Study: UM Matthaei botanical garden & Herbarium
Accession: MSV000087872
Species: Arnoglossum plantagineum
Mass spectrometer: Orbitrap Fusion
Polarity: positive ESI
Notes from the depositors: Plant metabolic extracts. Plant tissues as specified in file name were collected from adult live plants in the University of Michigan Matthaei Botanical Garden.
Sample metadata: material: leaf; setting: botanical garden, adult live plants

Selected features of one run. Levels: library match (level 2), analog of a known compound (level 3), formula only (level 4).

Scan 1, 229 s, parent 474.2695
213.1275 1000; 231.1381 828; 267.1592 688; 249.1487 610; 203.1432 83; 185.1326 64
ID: Ion C23H40NO9+, likely [M+NH4]+ of C23H36O9; structure open.
Peaks: 185.1326 C14H17+ | 203.1432 C14H19O+ | 213.1275 C15H17O+ | 231.1381 C15H19O2+ | 249.1487 C15H21O3+ | 267.1592 C15H23O4+

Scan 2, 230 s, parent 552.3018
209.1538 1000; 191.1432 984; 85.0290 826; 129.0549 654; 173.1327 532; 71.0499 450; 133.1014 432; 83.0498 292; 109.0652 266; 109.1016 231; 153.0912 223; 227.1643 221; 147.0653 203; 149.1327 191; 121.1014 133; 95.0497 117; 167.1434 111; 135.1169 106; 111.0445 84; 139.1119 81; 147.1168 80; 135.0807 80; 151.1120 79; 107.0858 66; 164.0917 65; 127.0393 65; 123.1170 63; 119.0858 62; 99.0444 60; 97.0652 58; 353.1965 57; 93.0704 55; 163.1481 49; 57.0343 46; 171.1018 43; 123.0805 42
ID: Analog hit: a known compound | CC(C=CC1(O)C(C)CC(=O)CC1(C)C)OC1OC(COC2OCC(O)C(O)C2O)C(O)C(O)C1O | [M+NH4]+ | delta +14.0157 | +CH2. Formula C25H42O12, [M+NH4]+. The link is tentative.
Peaks: 57.0343 C3H5O+ | 71.0499 C4H7O+ | 83.0498 C5H7O+ | 85.0290 C4H5O2+ | 93.0704 C7H9+ | 95.0497 C6H7O+ | 97.0652 C6H9O+ | 99.0444 C5H7O2+ | 107.0858 C8H11+ | 109.0652 C7H9O+ | 109.1016 C8H13+ | 111.0445 C6H7O2+ | 121.1014 C9H13+ | 123.0805 C8H11O+ | 123.1170 C9H15+ | 129.0549 C6H9O3+ | 133.1014 C10H13+ | 135.0807 C9H11O+ | 135.1169 C10H15+ | 139.1119 C9H15O+ | 147.0653 C6H11O4+ | 147.1168 C11H15+ | 149.1327 C11H17+ | 151.1120 C10H15O+ | 153.0912 C9H13O2+ | 163.1481 C12H19+ | 173.1327 C13H17+ | 191.1432 C13H19O+ | 209.1538 C13H21O2+

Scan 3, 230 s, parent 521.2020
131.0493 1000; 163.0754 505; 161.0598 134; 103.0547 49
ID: Ion formula C26H33O11+; adduct and structure open.
Peaks: 103.0547 C8H7+ | 131.0493 C9H7O+ | 161.0598 C10H9O2+ | 163.0754 C10H11O2+

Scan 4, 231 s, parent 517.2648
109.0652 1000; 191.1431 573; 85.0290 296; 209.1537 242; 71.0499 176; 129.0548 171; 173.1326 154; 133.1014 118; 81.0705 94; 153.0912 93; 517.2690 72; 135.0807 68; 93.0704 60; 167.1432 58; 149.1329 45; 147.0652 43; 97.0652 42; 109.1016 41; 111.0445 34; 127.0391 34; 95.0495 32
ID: Ion formula C25H41O11+; adduct and structure open.
Peaks: 71.0499 C4H7O+ | 81.0705 C6H9+ | 85.0290 C4H5O2+ | 93.0704 C7H9+ | 97.0652 C6H9O+ | 109.0652 C7H9O+ | 109.1016 C8H13+ | 129.0548 C6H9O3+ | 133.1014 C10H13+ | 135.0807 C9H11O+ | 147.0652 C6H11O4+ | 149.1329 C11H17+ | 153.0912 C9H13O2+ | 167.1432 C11H19O+ | 173.1326 C13H17+ | 191.1431 C13H19O+ | 209.1537 C13H21O2+ | 517.2690 C25H41O11+ (precursor)

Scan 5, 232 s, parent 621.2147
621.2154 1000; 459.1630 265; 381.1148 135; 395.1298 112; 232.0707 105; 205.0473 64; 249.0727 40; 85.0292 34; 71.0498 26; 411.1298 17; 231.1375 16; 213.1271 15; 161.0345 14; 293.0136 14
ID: Ion C28H38NaO14+, likely [M+Na]+ of C28H38O14; structure open. Class: Lignan glycosides.
Peaks: 71.0498 C4H7O+ | 85.0292 C4H5O2+ | 205.0473 C9H10NaO4+ | 213.1271 C15H17O+ | 231.1375 C15H19O2+ | 232.0707 C11H13NaO4+• | 249.0727 C11H14NaO5+ | 293.0136 C9H9O11+ | 381.1148 C16H22NaO9+ | 395.1298 C17H24NaO9+ | 411.1298 C19H23O10+ | 459.1630 C22H28NaO9+ | 621.2154 C28H38NaO14+ (precursor)
Chance of each structure for C28H38O14 [M+Na]+: COc1cc(C=CCO)cc(OC)c1OC(CO)C(O)c1cc(OC)c(OC2OC(CO)C(O)C(O)C2O)c(OC)c1 (0.44) | COc1cc(C(O)C(COC2OC(CO)C(O)C(O)C2O)Oc2c(OC)cc(CC=CO)cc2OC)cc(OC)c1O (0.04) | COc1cc(OC(CO)C(O)c2cc(OC)c(OC3OC(CO)C(O)C(O)C3O)c(OC)c2)c(OC)cc1C=CCO (0.04) | not listed (0.48)

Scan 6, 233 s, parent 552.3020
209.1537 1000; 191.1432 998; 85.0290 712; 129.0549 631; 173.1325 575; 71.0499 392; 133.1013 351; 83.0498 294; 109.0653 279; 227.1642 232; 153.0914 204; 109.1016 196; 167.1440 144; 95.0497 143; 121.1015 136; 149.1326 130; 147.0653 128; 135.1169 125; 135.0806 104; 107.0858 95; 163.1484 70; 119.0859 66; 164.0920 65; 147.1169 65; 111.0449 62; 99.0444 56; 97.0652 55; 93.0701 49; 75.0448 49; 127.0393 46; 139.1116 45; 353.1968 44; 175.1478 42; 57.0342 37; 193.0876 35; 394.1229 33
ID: Ion C25H46NO12+, likely [M+NH4]+ of C25H42O12; structure open.
Peaks: 71.0499 C4H7O+ | 75.0448 C3H7O2+ | 83.0498 C5H7O+ | 85.0290 C4H5O2+ | 93.0701 C7H9+ | 95.0497 C6H7O+ | 97.0652 C6H9O+ | 99.0444 C5H7O2+ | 107.0858 C8H11+ | 109.0653 C7H9O+ | 109.1016 C8H13+ | 111.0449 C6H7O2+ | 119.0859 C9H11+ | 121.1015 C9H13+ | 127.0393 C6H7O3+ | 129.0549 C6H9O3+ | 133.1013 C10H13+ | 135.0806 C9H11O+ | 135.1169 C10H15+ | 139.1116 C9H15O+ | 147.0653 C6H11O4+ | 147.1169 C11H15+ | 149.1326 C11H17+ | 153.0914 C9H13O2+ | 163.1484 C12H19+ | 164.0920 C6H14NO4+ | 167.1440 C11H19O+ | 173.1325 C13H17+ | 175.1478 C13H19+ | 191.1432 C13H19O+ | 209.1537 C13H21O2+ | 227.1642 C13H23O3+
Chance of each structure for C25H42O12 [M+NH4]+: CC(C=CC1(O)C(C)CC(=O)CC1(C)C)OC1OC(COC2OC(C)C(O)C(O)C2O)C(O)C(O)C1O (0.15) | CC(O)C=CC12OC1(C)CC(OC1OC(COC3OC(C)C(O)C(O)C3O)C(O)C(O)C1O)CC2(C)C (in silico) (0.03) | not listed (0.82)

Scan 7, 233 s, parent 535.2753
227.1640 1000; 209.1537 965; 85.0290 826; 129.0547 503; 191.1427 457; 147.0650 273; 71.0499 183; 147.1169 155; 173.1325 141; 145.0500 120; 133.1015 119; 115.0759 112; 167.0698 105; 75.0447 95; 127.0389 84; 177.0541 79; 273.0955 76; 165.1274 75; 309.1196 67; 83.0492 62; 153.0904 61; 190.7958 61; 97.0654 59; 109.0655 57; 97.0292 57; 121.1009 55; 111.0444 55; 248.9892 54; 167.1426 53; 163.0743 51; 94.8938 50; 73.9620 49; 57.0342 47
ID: Ion C25H43O12+, likely [M+H]+ of C25H42O12; structure open.
Peaks: 57.0342 C3H5O+ | 71.0499 C4H7O+ | 75.0447 C3H7O2+ | 83.0492 C5H7O+ | 85.0290 C4H5O2+ | 97.0292 C5H5O2+ | 97.0654 C6H9O+ | 109.0655 C7H9O+ | 111.0444 C6H7O2+ | 115.0759 C6H11O2+ | 121.1009 C9H13+ | 127.0389 C6H7O3+ | 129.0547 C6H9O3+ | 133.1015 C10H13+ | 145.0500 C6H9O4+ | 147.0650 C6H11O4+ | 147.1169 C11H15+ | 153.0904 C9H13O2+ | 165.1274 C11H17O+ | 167.0698 C9H11O3+ | 167.1426 C11H19O+ | 173.1325 C13H17+ | 177.0541 C10H9O3+ | 191.1427 C13H19O+ | 209.1537 C13H21O2+ | 227.1640 C13H23O3+ | 248.9892 C7H5O10+ | 309.1196 C12H21O9+

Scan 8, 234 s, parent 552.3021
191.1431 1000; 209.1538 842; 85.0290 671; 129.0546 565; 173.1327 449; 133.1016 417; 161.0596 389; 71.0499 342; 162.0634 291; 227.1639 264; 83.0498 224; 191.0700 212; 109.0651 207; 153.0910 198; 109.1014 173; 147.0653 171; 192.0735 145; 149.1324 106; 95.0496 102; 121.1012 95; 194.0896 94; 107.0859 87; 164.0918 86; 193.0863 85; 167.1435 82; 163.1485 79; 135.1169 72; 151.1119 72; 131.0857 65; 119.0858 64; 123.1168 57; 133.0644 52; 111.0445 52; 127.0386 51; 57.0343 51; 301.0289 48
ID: Ion C25H46NO12+, likely [M+NH4]+ of C25H42O12; structure open.
Peaks: 57.0343 C3H5O+ | 71.0499 C4H7O+ | 83.0498 C5H7O+ | 85.0290 C4H5O2+ | 95.0496 C6H7O+ | 107.0859 C8H11+ | 109.0651 C7H9O+ | 109.1014 C8H13+ | 111.0445 C6H7O2+ | 119.0858 C9H11+ | 121.1012 C9H13+ | 123.1168 C9H15+ | 127.0386 C6H7O3+ | 129.0546 C6H9O3+ | 131.0857 C10H11+ | 133.0644 C9H9O+ | 133.1016 C10H13+ | 135.1169 C10H15+ | 147.0653 C6H11O4+ | 149.1324 C11H17+ | 151.1119 C10H15O+ | 153.0910 C9H13O2+ | 161.0596 C10H9O2+ | 163.1485 C12H19+ | 164.0918 C6H14NO4+ | 167.1435 C11H19O+ | 173.1327 C13H17+ | 191.0700 C11H11O3+ | 191.1431 C13H19O+ | 193.0863 C11H13O3+ | 209.1538 C13H21O2+ | 227.1639 C13H23O3+
Chance of each structure for C25H42O12 [M+NH4]+: CC(C=CC1(O)C(C)CC(=O)CC1(C)C)OC1OC(COC2OC(C)C(O)C(O)C2O)C(O)C(O)C1O (0.15) | CC(O)C=CC12OC1(C)CC(OC1OC(COC3OC(C)C(O)C(O)C3O)C(O)C(O)C1O)CC2(C)C (in silico) (0.03) | not listed (0.82)

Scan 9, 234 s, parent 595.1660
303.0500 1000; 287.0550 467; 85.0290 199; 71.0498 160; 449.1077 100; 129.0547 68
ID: Level 2: Quercetin-3,7-O-alpha-L-dirhamnopyranoside | C27H30O15 | [M+H]+ | O=c1c(OC2OC(C)C(O)C(O)C2O)c(-c2ccc(O)c(O)c2)oc2cc(OC3OC(C)C(O)C(O)C3O)cc(O)c12 A positional isomer or stereoisomer could give the same spectrum.
Peaks: 71.0498 C4H7O+ | 85.0290 C4H5O2+ | 129.0547 C6H9O3+ | 287.0550 C15H11O6+ | 303.0500 C15H11O7+ | 449.1077 C21H21O11+

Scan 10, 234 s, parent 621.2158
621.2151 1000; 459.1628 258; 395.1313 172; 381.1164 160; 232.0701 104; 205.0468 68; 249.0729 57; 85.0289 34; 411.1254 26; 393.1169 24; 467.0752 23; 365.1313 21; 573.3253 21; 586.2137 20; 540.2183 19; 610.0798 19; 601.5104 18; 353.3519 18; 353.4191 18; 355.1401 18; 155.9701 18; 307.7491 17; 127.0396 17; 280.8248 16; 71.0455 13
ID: Ion C28H38NaO14+, likely [M+Na]+ of C28H38O14; structure open. Class: Lignan glycosides.
Peaks: 85.0289 C4H5O2+ | 127.0396 C6H7O3+ | 205.0468 C9H10NaO4+ | 232.0701 C11H13NaO4+• | 249.0729 C11H14NaO5+ | 355.1401 C17H23O8+ | 365.1313 C11H25O13+ | 395.1313 C17H24NaO9+ | 411.1254 C17H24NaO10+ | 459.1628 C22H28NaO9+ | 621.2151 C28H38NaO14+ (precursor)
Chance of each structure for C28H38O14 [M+Na]+: COc1cc(C=CCO)cc(OC)c1OC(CO)C(O)c1cc(OC)c(OC2OC(CO)C(O)C(O)C2O)c(OC)c1 (0.44) | COc1cc(C(O)C(COC2OC(CO)C(O)C(O)C2O)Oc2c(OC)cc(CC=CO)cc2OC)cc(OC)c1O (0.04) | COc1cc(OC(CO)C(O)c2cc(OC)c(OC3OC(CO)C(O)C(O)C3O)c(OC)c2)c(OC)cc1C=CCO (0.04) | not listed (0.48)

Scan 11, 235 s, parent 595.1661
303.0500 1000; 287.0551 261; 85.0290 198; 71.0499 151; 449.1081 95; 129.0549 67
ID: Level 2: Quercetin-3,7-O-alpha-L-dirhamnopyranoside | C27H30O15 | [M+H]+ | c12c(O)cc(OC3OC(C)C(O)C(O)C3O)cc1oc(-c1ccc(O)c(O)c1)c(OC1OC(C)C(O)C(O)C1O)c2=O No standard was run, so an isomer is possible.
Peaks: 71.0499 C4H7O+ | 85.0290 C4H5O2+ | 129.0549 C6H9O3+ | 287.0551 C15H11O6+ | 303.0500 C15H11O7+ | 449.1081 C21H21O11+

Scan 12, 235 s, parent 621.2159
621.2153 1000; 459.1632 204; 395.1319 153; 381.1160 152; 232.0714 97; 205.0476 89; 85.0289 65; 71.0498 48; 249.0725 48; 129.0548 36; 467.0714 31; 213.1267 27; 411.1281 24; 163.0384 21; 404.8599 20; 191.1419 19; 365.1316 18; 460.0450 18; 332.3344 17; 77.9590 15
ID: Ion C28H38NaO14+, likely [M+Na]+ of C28H38O14; structure open. Class: Lignan glycosides.
Peaks: 71.0498 C4H7O+ | 85.0289 C4H5O2+ | 129.0548 C6H9O3+ | 163.0384 C9H7O3+ | 205.0476 C9H10NaO4+ | 213.1267 C15H17O+ | 232.0714 C11H13NaO4+• | 249.0725 C11H14NaO5+ | 381.1160 C16H22NaO9+ | 395.1319 C17H24NaO9+ | 459.1632 C22H28NaO9+ | 621.2153 C28H38NaO14+ (precursor)
Chance of each structure for C28H38O14 [M+Na]+: COc1cc(C=CCO)cc(OC)c1OC(CO)C(O)c1cc(OC)c(OC2OC(CO)C(O)C(O)C2O)c(OC)c1 (0.44) | COc1cc(C(O)C(COC2OC(CO)C(O)C(O)C2O)Oc2c(OC)cc(CC=CO)cc2OC)cc(OC)c1O (0.04) | COc1cc(OC(CO)C(O)c2cc(OC)c(OC3OC(CO)C(O)C(O)C3O)c(OC)c2)c(OC)cc1C=CCO (0.04) | not listed (0.48)

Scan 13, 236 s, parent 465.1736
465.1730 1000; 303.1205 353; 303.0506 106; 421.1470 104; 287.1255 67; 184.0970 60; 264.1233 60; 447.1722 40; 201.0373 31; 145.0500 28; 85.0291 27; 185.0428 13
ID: Ion C21H30NaO10+, likely [M+Na]+ of C21H30O10; structure open.
Peaks: 85.0291 C4H5O2+ | 145.0500 C6H9O4+ | 201.0373 C6H10NaO6+ | 287.1255 C15H20NaO4+ | 303.1205 C15H20NaO5+ | 421.1470 C19H26NaO9+ (C2H4O lost) | 465.1730 C21H30NaO10+ (precursor)

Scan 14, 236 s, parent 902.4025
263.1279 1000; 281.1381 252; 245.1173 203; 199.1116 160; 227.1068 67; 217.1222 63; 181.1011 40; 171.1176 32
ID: Not annotated.

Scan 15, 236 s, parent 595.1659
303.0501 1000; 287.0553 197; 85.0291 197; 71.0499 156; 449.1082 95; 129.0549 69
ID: C27H30O15, seen as [M+H]+. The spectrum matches Quercetin-3,7-O-alpha-L-dirhamnopyranoside, CC1OC(Oc2cc(O)c3c(=O)c(OC4OC(C)C(O)C(O)C4O)c(-c4ccc(O)c(O)c4)oc3c2)C(O)C(O)C1O (MSI level 2). Isomers are not excluded.
Peaks: 71.0499 C4H7O+ | 85.0291 C4H5O2+ | 129.0549 C6H9O3+ | 287.0553 C15H11O6+ | 303.0501 C15H11O7+ | 449.1082 C21H21O11+

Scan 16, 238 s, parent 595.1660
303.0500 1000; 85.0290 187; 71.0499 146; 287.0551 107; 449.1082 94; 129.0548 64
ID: Quercetin-3,7-O-alpha-L-dirhamnopyranoside, C27H30O15, [M+H]+, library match (level 2). SMILES CC1OC(Oc2cc(O)c3c(=O)c(OC4OC(C)C(O)C(O)C4O)c(-c4ccc(O)c(O)c4)oc3c2)C(O)C(O)C1O A positional isomer or stereoisomer could give the same spectrum. Class: Phenylpropanoids and polyketides / Flavonoids.
Peaks: 71.0499 C4H7O+ | 85.0290 C4H5O2+ | 129.0548 C6H9O3+ | 287.0551 C15H11O6+ | 303.0500 C15H11O7+ | 449.1082 C21H21O11+

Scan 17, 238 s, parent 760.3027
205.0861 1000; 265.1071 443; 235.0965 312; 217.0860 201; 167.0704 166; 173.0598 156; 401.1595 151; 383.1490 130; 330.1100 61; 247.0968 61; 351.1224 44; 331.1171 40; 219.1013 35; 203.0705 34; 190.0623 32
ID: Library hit: Eleutheroside E; C34H46O18; [M+NH4]+; COc1cc(C2OCC3C(c4cc(OC)c(OC5OC(CO)C(O)C(O)C5O)c(OC)c4)OCC23)cc(OC)c1OC1OC(CO)C(O)C(O)C1O. No standard was run, so an isomer is possible.
Peaks: 167.0704 C9H11O3+ | 173.0598 C11H9O2+ | 203.0705 C12H11O3+ | 205.0861 C12H13O3+ | 217.0860 C13H13O3+ | 219.1013 C13H15O3+ | 235.0965 C13H15O4+ | 247.0968 C14H15O4+ | 265.1071 C14H17O5+ | 331.1171 C18H19O6+ | 351.1224 C21H19O5+ | 383.1490 C22H23O6+ | 401.1595 C22H25O7+

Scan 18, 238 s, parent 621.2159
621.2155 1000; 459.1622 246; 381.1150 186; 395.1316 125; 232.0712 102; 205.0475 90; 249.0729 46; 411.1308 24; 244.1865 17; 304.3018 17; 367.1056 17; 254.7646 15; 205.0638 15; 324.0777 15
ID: Ion C28H38NaO14+, likely [M+Na]+ of C28H38O14; structure open. Class: Lignan glycosides.
Peaks: 205.0475 C9H10NaO4+ | 232.0712 C11H13NaO4+• | 249.0729 C11H14NaO5+ | 381.1150 C16H22NaO9+ | 395.1316 C17H24NaO9+ | 411.1308 C19H23O10+ | 459.1622 C22H28NaO9+ | 621.2155 C28H38NaO14+ (precursor)
Chance of each structure for C28H38O14 [M+Na]+: COc1cc(C=CCO)cc(OC)c1OC(CO)C(O)c1cc(OC)c(OC2OC(CO)C(O)C(O)C2O)c(OC)c1 (0.44) | COc1cc(C(O)C(COC2OC(CO)C(O)C(O)C2O)Oc2c(OC)cc(CC=CO)cc2OC)cc(OC)c1O (0.04) | COc1cc(OC(CO)C(O)c2cc(OC)c(OC3OC(CO)C(O)C(O)C3O)c(OC)c2)c(OC)cc1C=CCO (0.04) | not listed (0.48)
